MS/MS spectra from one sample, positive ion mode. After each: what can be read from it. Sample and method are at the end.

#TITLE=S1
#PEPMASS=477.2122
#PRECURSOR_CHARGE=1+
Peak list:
477.212,"100" (C18H33N6O7S+ precursor);
175.118,"34" (C6H15N4O2+);
146.063,"32" (C6H12NOS+);
269.124,"23" (C11H17N4O4+);
102.055,"20" (C4H8NO2+);
287.134,"17";
227.103,"15";
174.058,"12" (C7H12NO2S+);
158.092,"12" (C6H12N3O2+);
116.070,"10" (C5H10NO2+);
104.053,"10" (C4H10NS+);
172.071,"8" (C6H10N3O3+);
154.061,"7" (C6H8N3O2+);
115.086,"6" (C5H11N2O+);
84.044,"5" (C4H6NO+);
226.122,"5";
112.086,"5";
176.121,"4"
END
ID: Ion C18H33N6O7S+, likely [M+H]+ of C18H32N6O7S; structure open. Elutes at 49 s.
Chance of each structure for C18H32N6O7S [M+H]+: CSCCC(NC(C)=O)C(=O)NC(CCC(=O)O)C(=O)NC(CCCNC(=N)N)C(=O)O (in silico): 0.19; none of these: 0.81

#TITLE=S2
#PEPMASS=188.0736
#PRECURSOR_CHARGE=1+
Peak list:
139.045,"100" (C7H9NS+•);
170.062,"65" (C8H12NOS+);
152.053,"34" (C8H10NS+);
140.050,"31";
138.035,"11";
99.029,"9";
171.067,"7";
107.071,"7";
172.054,"5";
118.065,"5" (C8H8N+);
87.029,"4";
106.063,"4";
112.023,"4"
END
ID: Ion C8H14NO2S+, likely [M+H]+ of C8H13NO2S; structure open. Elutes at 52 s.

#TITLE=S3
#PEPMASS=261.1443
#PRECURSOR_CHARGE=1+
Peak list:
84.044,"100" (C4H6NO+);
86.096,"58" (C5H12N+);
142.049,"38" (C6H8NO3+);
198.112,"36" (C10H16NO3+);
130.049,"27" (C5H8NO3+);
132.101,"25" (C6H14NO2+);
244.117,"16" (C11H18NO5+);
152.106,"11" (C9H14NO+);
114.055,"8" (C5H8NO2+);
169.086,"8" (C9H13O3+);
170.118,"7" (C9H16NO2+);
85.047,"7";
102.055,"4" (C4H8NO2+);
87.098,"3";
197.126,"3";
156.069,"3";
86.058,"2";
143.053,"2"
END
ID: gamma-Glutamylleucine, CC(C)CC(NC(=O)CCC(N)C(=O)O)C(=O)O or a close isomer (C11H20N2O5, [M+H]+). Elutes at 68 s.
Chance of each structure for C11H20N2O5 [M+H]+: gamma-Glutamylleucine, CC(C)CC(NC(=O)CCC(N)C(=O)O)C(=O)O: 0.48; gamma-Glu-Ile, CCC(C)C(NC(=O)CCC(N)C(=O)O)C(=O)O: 0.05; CC(C)CC(NC(CCC(N)=O)C(=O)O)C(=O)O: 0.04; Glu-Leu, CC(C)CC(NC(=O)C(N)CCC(=O)O)C(=O)O: 0.03; none of these: 0.40

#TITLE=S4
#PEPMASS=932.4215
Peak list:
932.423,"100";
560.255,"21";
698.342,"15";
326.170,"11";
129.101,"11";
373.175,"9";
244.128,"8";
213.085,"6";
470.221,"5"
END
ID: No annotation. Elutes at 185 s.

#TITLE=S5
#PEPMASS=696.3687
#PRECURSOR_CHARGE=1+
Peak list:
272.172,"100";
696.368,"37" (C39H47FN7O4+ precursor);
273.175,"11";
267.109,"10" (C11H15N4O4+);
255.144,"7";
366.176,"6";
175.119,"5" (C6H15N4O2+);
272.114,"2";
465.247,"2";
274.176,"2";
370.173,"2";
249.099,"2";
256.151,"2";
367.182,"1";
183.111,"1";
268.111,"1";
407.243,"1";
437.253,"1"
END
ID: Formula C39H46FN7O4 ([M+H]+), rings plus double bonds: 20. No structure assigned. Elutes at 187 s.

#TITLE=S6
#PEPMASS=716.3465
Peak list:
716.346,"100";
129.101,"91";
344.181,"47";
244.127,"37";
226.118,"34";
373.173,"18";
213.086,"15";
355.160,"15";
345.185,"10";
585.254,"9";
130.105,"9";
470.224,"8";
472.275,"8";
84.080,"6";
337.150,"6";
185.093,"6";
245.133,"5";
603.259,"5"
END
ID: No annotation. Elutes at 191 s.

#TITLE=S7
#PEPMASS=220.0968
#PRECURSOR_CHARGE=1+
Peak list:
105.069,"100" (C8H9+);
103.054,"36" (C8H7+);
129.070,"29" (C10H9+);
174.092,"27" (C11H12NO+);
156.081,"26" (C11H10N+);
144.080,"15" (C10H10N+);
106.073,"14";
105.046,"13";
107.050,"13" (C7H7O+);
128.060,"12";
79.055,"9" (C6H7+);
146.095,"9" (C10H12N+);
130.067,"8";
104.056,"7";
120.076,"6";
155.059,"6";
91.053,"5" (C7H7+);
220.097,"5" (C12H14NO3+ precursor)
END
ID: The ion is C12H14NO3+. Elutes at 215 s.

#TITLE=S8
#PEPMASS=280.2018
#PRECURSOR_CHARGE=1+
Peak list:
207.185,"100" (C13H23N2+);
234.196,"37" (C14H24N3+);
95.061,"24" (C5H7N2+);
280.200,"21" (C15H26N3O2+ precursor);
208.190,"14";
236.209,"10";
122.085,"9";
127.030,"7";
121.077,"6" (C7H9N2+);
205.168,"5";
235.196,"5";
96.065,"4";
154.161,"4";
219.188,"4";
107.061,"4";
124.089,"4";
123.091,"3"
END
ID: Ion C15H26N3O2+, likely [M+H]+ of C15H25N3O2; structure open. Elutes at 216 s.
Chance of each structure for C15H25N3O2 [M+H]+: CCCCCCCCC1NC(C(=O)O)Cc2[nH]cnc21 (in silico): 0.18; CCCCCCCC1NC(C(=O)O)Cc2c1ncn2C (in silico): 0.04; none of these: 0.78

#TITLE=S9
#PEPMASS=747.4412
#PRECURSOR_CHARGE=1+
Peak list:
747.441,"100" (C36H59N8O9+ precursor);
389.182,"70";
332.161,"36";
261.124,"27" (C14H17N2O3+);
260.197,"19" (C12H26N3O3+);
488.251,"16" (C24H34N5O6+);
120.081,"15" (C8H10N+);
390.186,"15";
416.287,"10" (C19H38N5O5+);
276.135,"9" (C14H18N3O3+);
147.113,"8" (C6H15N2O2+);
333.164,"7";
487.324,"5";
262.127,"5";
129.102,"4" (C6H13N2O+);
489.254,"4";
359.265,"4";
634.393,"3"
END
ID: Ion C36H59N8O9+, likely [M+H]+ of C36H58N8O9; structure open. Elutes at 256 s.

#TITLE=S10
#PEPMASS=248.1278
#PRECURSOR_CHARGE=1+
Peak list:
160.111,"100" (C11H14N+);
202.123,"43" (C13H16NO+);
184.111,"34" (C13H14N+);
110.058,"25";
120.078,"21";
206.119,"19" (C12H16NO2+);
107.047,"18";
143.084,"17";
128.060,"17";
103.054,"15" (C8H7+);
128.041,"14";
144.081,"13" (C10H10N+);
142.049,"12" (C6H8NO3+);
131.047,"11";
141.048,"10";
248.130,"10" (C14H18NO3+ precursor);
161.116,"9";
91.054,"9" (C7H7+)
END
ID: Ion C14H18NO3+, likely [M+H]+ of C14H17NO3; structure open. Elutes at 287 s.
Chance of each structure for C14H17NO3 [M+H]+: 2-(4-oxopent-2-en-2-ylamino)-3-phenylpropanoic acid, CC(=O)C=C(C)NC(Cc1ccccc1)C(=O)O: 0.44; none of these: 0.56

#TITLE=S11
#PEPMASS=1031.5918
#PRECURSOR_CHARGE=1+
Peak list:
462.268,"100";
480.279,"53";
498.289,"37";
463.271,"29";
516.300,"15";
481.282,"15";
499.292,"11";
337.253,"10";
1031.593,"10" (C52H91N2O14S2+ precursor);
464.269,"8";
517.303,"5";
482.279,"4" (C22H44NO8S+);
500.289,"3";
338.256,"2";
465.270,"1";
319.243,"1";
1013.581,"1";
518.301,"1"
END
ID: The ion is C52H91N2O14S2+. Elutes at 292 s.

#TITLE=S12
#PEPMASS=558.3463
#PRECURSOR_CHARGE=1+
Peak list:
504.316,"100" (C29H46NO4S+);
505.320,"44";
379.300,"35";
126.022,"21" (C2H8NO3S+);
506.315,"15" (C25H48NO7S+);
250.111,"14" (C10H20NO4S+);
241.193,"13";
380.303,"12";
184.075,"12" (C12H10NO+);
253.196,"12" (C19H25+);
145.102,"11";
227.178,"8" (C17H23+);
213.163,"8" (C16H21+);
159.115,"6";
147.118,"5" (C11H15+);
171.118,"5";
351.308,"5" (C23H43S+);
269.188,"4" (C19H25O+)
END
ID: Ion C29H52NO7S+, likely [M+H]+ of C29H51NO7S; structure open. Elutes at 330 s.
Chance of each structure for C29H51NO7S [M+H]+: CC(CCCC(C)C1CCC2C3C(O)CC4CC(O)CCC4(C)C3CC(O)C12C)C(=O)NCCS(=O)(=O)O: 0.44; none of these: 0.56

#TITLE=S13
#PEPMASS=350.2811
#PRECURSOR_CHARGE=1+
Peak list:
277.263,"100" (C18H33N2+);
350.278,"37" (C20H36N3O2+ precursor);
304.276,"31" (C19H34N3+);
278.269,"22";
306.288,"17" (C19H36N3+);
95.059,"10" (C5H7N2+);
307.290,"7";
305.267,"6";
122.085,"6";
122.066,"5";
275.250,"5" (C18H31N2+);
133.103,"4"
END
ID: Ion C20H36N3O2+, likely [M+H]+ of C20H35N3O2; structure open. Elutes at 331 s.

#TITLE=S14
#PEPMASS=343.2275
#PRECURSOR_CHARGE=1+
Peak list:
169.101,"100" (C13H13+);
131.085,"81" (C10H11+);
143.085,"69" (C11H11+);
195.118,"65" (C15H15+);
129.069,"65" (C10H9+);
141.070,"54" (C11H9+);
117.070,"47" (C9H9+);
155.085,"46" (C12H11+);
145.101,"46" (C11H13+);
167.086,"45" (C13H11+);
181.101,"43" (C14H13+);
157.102,"36" (C12H13+);
171.117,"36" (C13H15+);
185.133,"33" (C14H17+);
231.137,"29";
213.130,"27";
119.087,"26";
183.116,"26" (C14H15+)
END
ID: Level 3: related to the [M+H]+ ion of Dydrogesterone, CC(=O)C1CCC2C3=CC=C4CC(=O)CCC4(C)C3CCC12C, with +CH2O (+30.0106 Da). That gives C22H30O3 ([M+H]+). The formula is firmer than the structure. Elutes at 337 s.

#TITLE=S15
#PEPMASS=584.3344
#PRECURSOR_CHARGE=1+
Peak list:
184.073,"100" (C5H15NO4P+);
566.323,"35" (C30H49NO7P+);
104.107,"31" (C5H14NO+);
567.335,"11" (C30H50NO7P+•);
185.076,"7";
548.313,"6" (C30H47NO6P+);
124.999,"6" (C2H6O4P+);
258.111,"3";
568.333,"3";
558.010,"2";
86.098,"2";
234.068,"1"
END
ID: Ion C30H51NO8P+, likely [M+H]+ of C30H50NO8P; structure open. Class: Glycerophospholipids. Elutes at 355 s.

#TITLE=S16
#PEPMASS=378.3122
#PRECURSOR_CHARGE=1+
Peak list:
305.296,"100" (C20H37N2+);
378.313,"64" (C22H40N3O2+ precursor);
332.307,"46" (C21H38N3+);
334.322,"24" (C21H40N3+);
306.298,"22";
333.310,"14";
95.061,"12" (C5H7N2+);
335.329,"5";
240.269,"3";
317.297,"3";
307.302,"3";
343.284,"2";
122.084,"2";
119.085,"2";
91.053,"2";
135.082,"2";
315.278,"1";
155.085,"1"
END
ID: Ion C22H40N3O2+, likely [M+H]+ of C22H39N3O2; structure open. Elutes at 366 s.
Chance of each structure for C22H39N3O2 [M+H]+: CCCCCCCCCCCCCCCC1NC(C(=O)O)Cc2[nH]cnc21 (in silico): 0.19; none of these: 0.81

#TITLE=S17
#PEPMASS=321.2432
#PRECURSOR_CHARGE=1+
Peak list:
303.232,"100" (C20H31O2+);
275.237,"83" (C19H31O+);
135.117,"48" (C10H15+);
163.111,"43" (C11H15O+);
151.111,"37" (C10H15O+);
133.101,"23" (C10H13+);
107.085,"22" (C8H11+);
109.101,"22" (C8H13+);
121.101,"20" (C9H13+);
304.234,"18";
149.095,"14" (C10H13O+);
137.095,"14";
147.116,"14" (C11H15+);
276.240,"13";
135.081,"10" (C9H11O+);
145.099,"10";
123.118,"9" (C9H15+);
123.081,"7" (C8H11O+)
END
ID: The ion is C20H33O3+. Elutes at 367 s.

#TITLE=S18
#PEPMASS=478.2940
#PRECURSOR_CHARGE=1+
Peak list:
184.073,"100" (C5H15NO4P+);
475.307,"26";
104.107,"26" (C5H14NO+);
478.297,"16" (C23H45NO7P+ precursor);
476.306,"14";
125.000,"10" (C2H6O4P+);
86.097,"8" (C5H12N+);
460.283,"7" (C23H43NO6P+);
304.264,"5" (C20H34NO+);
91.053,"5" (C7H7+);
133.099,"5";
81.069,"4";
105.070,"4";
395.209,"4";
338.268,"3";
185.079,"3";
119.086,"3";
461.275,"3"
END
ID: lysophosphatidylcholine; LPC 15:2; C23H44NO7P; [M+H]+. Elutes at 374 s.

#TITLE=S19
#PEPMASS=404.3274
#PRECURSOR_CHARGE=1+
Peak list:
404.329,"100";
331.310,"94" (C22H39N2+);
358.322,"56" (C23H40N3+);
360.337,"31" (C23H42N3+);
332.315,"25";
359.326,"14";
95.060,"12" (C5H7N2+);
361.341,"7";
148.003,"5";
343.312,"3";
266.284,"3";
333.315,"2";
341.297,"2";
329.295,"2";
122.072,"2";
166.065,"2";
362.344,"2";
110.072,"2"
END
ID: Ion C24H42N3O2+, likely [M+H]+ of C24H41N3O2; structure open. Elutes at 378 s.
Chance of each structure for C24H41N3O2 [M+H]+: CCCCCCCCC=CCCCCCCCC1NC(C(=O)O)Cc2[nH]cnc21 (in silico): 0.20; none of these: 0.80

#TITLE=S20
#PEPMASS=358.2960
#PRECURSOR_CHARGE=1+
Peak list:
85.029,"100" (C4H5O2+);
358.297,"55" (C20H40NO4+ precursor);
299.222,"22" (C17H31O4+);
144.101,"15" (C7H14NO2+);
197.192,"10";
86.032,"5";
300.226,"3";
215.200,"3";
145.104,"2";
162.114,"2";
95.085,"2";
131.086,"2";
109.103,"2";
129.071,"2";
179.179,"2";
157.104,"2";
91.056,"2";
135.118,"2"
END
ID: CAR 13:0, C20H39NO4, [M+H]+; acylcarnitine by its class-specific fragments. Elutes at 380 s.

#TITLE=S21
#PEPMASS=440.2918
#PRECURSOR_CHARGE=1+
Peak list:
156.077,"100" (C6H10N3O2+);
110.071,"94" (C5H8N3+);
98.983,"18";
440.293,"13" (C26H38N3O3+ precursor);
173.019,"10";
111.075,"8";
83.061,"7";
157.077,"7";
438.198,"7";
91.053,"7";
394.282,"6";
437.197,"4";
95.063,"4";
438.321,"2";
133.099,"2"
END
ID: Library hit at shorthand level: *NC(Cc1ncc[nH]1)C(=O)O with * = one 20:5 acyl chain | C26H37N3O3 | [M+H]+. Elutes at 381 s.

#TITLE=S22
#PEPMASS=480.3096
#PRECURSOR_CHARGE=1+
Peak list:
184.073,"100" (C5H15NO4P+);
104.107,"22" (C5H14NO+);
480.309,"19" (C23H47NO7P+ precursor);
125.000,"7" (C2H6O4P+);
185.074,"6";
86.097,"5" (C5H12N+);
462.301,"3";
258.111,"3";
105.109,"3";
297.240,"1";
166.063,"1";
137.047,"1";
186.078,"1";
131.085,"1";
463.300,"1"
END
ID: Fragments are those of a lysophosphatidylcholine. Mass fits LPC 15:1, C23H46NO7P, as [M+H]+. Elutes at 383 s.

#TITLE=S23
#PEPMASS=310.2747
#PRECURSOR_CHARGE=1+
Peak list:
81.070,"100" (C6H9+);
95.085,"66" (C7H11+);
292.265,"48" (C19H34NO+);
109.101,"36" (C8H13+);
145.101,"24" (C11H13+);
131.085,"24" (C10H11+);
119.085,"19" (C9H11+);
121.102,"17" (C9H13+);
135.118,"17";
105.070,"16" (C8H9+);
123.116,"15" (C9H15+);
133.102,"15" (C10H13+);
179.178,"14" (C13H23+);
79.054,"13" (C6H7+);
96.088,"13";
293.271,"12";
159.118,"12";
91.055,"12" (C7H7+)
END
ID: The ion is C19H36NO2+. Elutes at 384 s.

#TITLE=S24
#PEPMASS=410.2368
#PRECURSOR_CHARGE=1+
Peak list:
126.021,"100" (C2H8NO3S+);
285.221,"41" (C20H29O+);
133.101,"26" (C10H13+);
131.085,"26" (C10H11+);
145.101,"24" (C11H13+);
173.132,"23" (C13H17+);
267.211,"23" (C20H27+);
187.148,"23" (C14H19+);
159.116,"23" (C12H15+);
201.163,"22" (C15H21+);
410.236,"22" (C22H36NO4S+ precursor);
147.116,"21" (C11H15+);
175.148,"19" (C13H19+);
119.085,"18" (C9H11+);
161.132,"18" (C12H17+);
105.069,"17" (C8H9+);
135.116,"13" (C10H15+);
183.117,"13" (C14H15+)
END
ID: FA 20:5 amide of taurine, C22H35NO4S, [M+H]+ (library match). Elutes at 395 s.

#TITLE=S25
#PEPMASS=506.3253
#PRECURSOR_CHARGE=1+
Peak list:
184.074,"100" (C5H15NO4P+);
104.107,"28" (C5H14NO+);
506.324,"17" (C25H49NO7P+ precursor);
308.298,"11";
125.001,"9";
325.272,"8" (C20H37O3+);
185.075,"6";
488.314,"6" (C25H47NO6P+);
445.232,"5";
86.096,"4";
309.301,"3";
258.108,"2";
98.985,"2";
107.085,"2";
504.270,"2";
109.102,"2";
504.310,"2";
363.288,"2"
END
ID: lysophosphatidylcholine; LPC 17:2; C25H48NO7P; [M+H]+. Elutes at 404 s.

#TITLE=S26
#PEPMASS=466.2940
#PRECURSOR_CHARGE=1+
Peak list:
325.275,"100" (C20H37O3+);
326.279,"27";
104.108,"12" (C5H14NO+);
135.115,"11";
251.236,"9" (C17H31O+);
233.226,"9" (C17H29+);
156.032,"8";
184.073,"8" (C5H15NO4P+);
156.077,"8";
121.101,"7" (C9H13+);
294.280,"7" (C19H36NO+);
149.133,"7" (C11H17+);
97.100,"7";
109.101,"6" (C8H13+);
125.097,"5" (C8H13O+);
138.024,"4";
145.101,"4" (C11H13+);
119.089,"4"
END
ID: The ion is C22H45NO7P+. Elutes at 407 s.

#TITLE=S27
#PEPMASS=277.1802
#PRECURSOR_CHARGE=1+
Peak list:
137.059,"100" (C8H9O2+);
109.065,"14" (C7H9O+);
138.062,"10";
81.071,"7";
111.042,"7";
151.075,"6" (C9H11O2+);
119.085,"4";
125.059,"4";
161.095,"4";
147.116,"4";
149.092,"3";
135.113,"3";
107.086,"3";
91.054,"2";
105.071,"2";
133.103,"2"
END
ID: The ion is C17H25O3+. Elutes at 413 s.

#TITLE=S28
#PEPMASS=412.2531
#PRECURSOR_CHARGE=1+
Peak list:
126.021,"100" (C2H8NO3S+);
287.237,"41" (C20H31O+);
203.180,"33" (C15H23+);
133.102,"28" (C10H13+);
269.227,"24" (C20H29+);
119.085,"23" (C9H11+);
121.101,"21" (C9H13+);
245.227,"21" (C18H29+);
147.117,"19" (C11H15+);
105.070,"19" (C8H9+);
189.165,"18";
288.239,"18";
131.085,"17" (C10H11+);
175.148,"15" (C13H19+);
145.101,"14" (C11H13+);
412.252,"14" (C22H38NO4S+ precursor);
175.113,"13" (C12H15O+);
161.133,"13" (C12H17+)
END
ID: [M+H]+ of FA 20:4 amide of taurine, C22H37NO4S; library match, given at the level the spectrum supports. Elutes at 415 s.

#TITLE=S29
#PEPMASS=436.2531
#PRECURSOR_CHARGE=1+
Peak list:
126.022,"100" (C2H8NO3S+);
145.100,"33" (C11H13+);
311.238,"28";
131.086,"27" (C10H11+);
159.117,"23" (C12H15+);
147.116,"23" (C11H15+);
133.100,"22" (C10H13+);
171.117,"19" (C13H15+);
157.101,"18" (C12H13+);
119.085,"18" (C9H11+);
436.251,"17" (C24H38NO4S+ precursor);
185.132,"16" (C14H17+);
173.132,"16" (C13H17+);
143.085,"15" (C11H11+);
293.228,"15" (C19H33S+);
175.148,"14" (C13H19+);
215.179,"14" (C16H23+);
269.227,"13" (C20H29+)
END
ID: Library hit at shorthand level: FA 22:6 amide of taurine | C24H37NO4S | [M+H]+. Elutes at 416 s.

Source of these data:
Source given for the study: food metagenome
Mass spectrometer: maXis
Preparation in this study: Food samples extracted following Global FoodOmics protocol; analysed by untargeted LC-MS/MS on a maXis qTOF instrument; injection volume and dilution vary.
This injection: method: dilution 1x; material: silversides 12
Study: GFOP - subsets - Qemistree
